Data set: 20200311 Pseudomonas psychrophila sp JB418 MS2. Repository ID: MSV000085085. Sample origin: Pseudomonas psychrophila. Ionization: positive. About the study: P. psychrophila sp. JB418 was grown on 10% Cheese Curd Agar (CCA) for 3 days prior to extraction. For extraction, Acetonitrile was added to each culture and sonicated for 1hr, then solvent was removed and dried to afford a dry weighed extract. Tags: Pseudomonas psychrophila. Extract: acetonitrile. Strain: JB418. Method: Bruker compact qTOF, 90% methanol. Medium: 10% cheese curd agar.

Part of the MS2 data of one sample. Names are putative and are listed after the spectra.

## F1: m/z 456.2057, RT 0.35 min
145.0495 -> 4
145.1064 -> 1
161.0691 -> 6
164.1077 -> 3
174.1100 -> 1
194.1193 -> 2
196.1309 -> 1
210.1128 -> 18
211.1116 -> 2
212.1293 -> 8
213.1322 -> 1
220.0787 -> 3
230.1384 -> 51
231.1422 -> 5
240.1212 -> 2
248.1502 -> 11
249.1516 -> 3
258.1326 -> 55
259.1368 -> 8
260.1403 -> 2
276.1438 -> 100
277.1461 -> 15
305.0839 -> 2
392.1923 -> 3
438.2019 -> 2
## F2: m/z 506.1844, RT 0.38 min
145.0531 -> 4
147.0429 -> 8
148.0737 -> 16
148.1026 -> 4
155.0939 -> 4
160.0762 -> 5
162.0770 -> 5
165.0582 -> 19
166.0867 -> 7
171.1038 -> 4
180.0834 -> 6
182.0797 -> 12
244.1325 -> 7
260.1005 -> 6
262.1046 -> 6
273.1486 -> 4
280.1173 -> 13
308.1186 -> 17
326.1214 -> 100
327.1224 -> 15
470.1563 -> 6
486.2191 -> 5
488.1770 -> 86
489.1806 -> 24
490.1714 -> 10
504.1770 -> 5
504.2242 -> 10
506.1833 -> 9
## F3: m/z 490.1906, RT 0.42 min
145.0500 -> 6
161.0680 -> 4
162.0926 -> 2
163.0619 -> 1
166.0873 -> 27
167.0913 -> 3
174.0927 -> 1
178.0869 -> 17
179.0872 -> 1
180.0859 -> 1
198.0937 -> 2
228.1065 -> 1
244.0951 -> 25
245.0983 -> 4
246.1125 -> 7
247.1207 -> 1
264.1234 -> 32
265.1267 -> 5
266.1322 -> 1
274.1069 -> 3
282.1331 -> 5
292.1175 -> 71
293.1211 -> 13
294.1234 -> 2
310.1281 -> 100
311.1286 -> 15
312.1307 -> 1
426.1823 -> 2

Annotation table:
F1 (456.2057): C18H34NO12+; most likely C18H33NO12 as [M+H]+. No structure assigned.
Ranked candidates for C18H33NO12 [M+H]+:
  CC(C)CC(NCC1(O)OCC(O)C(OC2OC(CO)C(O)C(O)C2O)C1O)C(=O)O 10%
  not listed 90%
Assigned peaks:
  m/z 276.1438 C12H22NO6+
  m/z 258.1326 C12H20NO5+
  m/z 248.1502 C11H22NO5+
  m/z 230.1384 C11H20NO4+
  m/z 212.1293 C11H18NO3+
  m/z 210.1128 C11H16NO3+
F2 (506.1844): Formula C21H22F3N9O3 ([M+H]+), rings plus double bonds: 14. No structure assigned.
Assigned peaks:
  m/z 488.1770 C21H21F3N9O2+
  m/z 171.1038 C7H12FN4+
  m/z 165.0582 C4H7F2N4O+
  m/z 162.0770 C7H8N5+
F3 (490.1906): C21H32NO12+; most likely C21H31NO12 as [M+H]+. No structure assigned.
Ranked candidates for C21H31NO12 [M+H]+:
  O=C(O)C(Cc1ccccc1)NCC1(O)OCC(O)C(OC2OC(CO)C(O)C(O)C2O)C1O 24%
  O=C(O)C(Cc1ccccc1)NCC1(O)OC(CO)C(OC2OC(CO)C(O)C(O)C2O)C1O (in silico) 6%
  not listed 70%
Assigned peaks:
  m/z 310.1281 C15H20NO6+
  m/z 292.1175 C15H18NO5+
  m/z 282.1331 C14H20NO5+
  m/z 264.1234 C14H18NO4+
  m/z 246.1125 C14H16NO3+
  m/z 244.0951 C14H14NO3+
  m/z 178.0869 C10H12NO2+
  m/z 145.0500 C6H9O4+
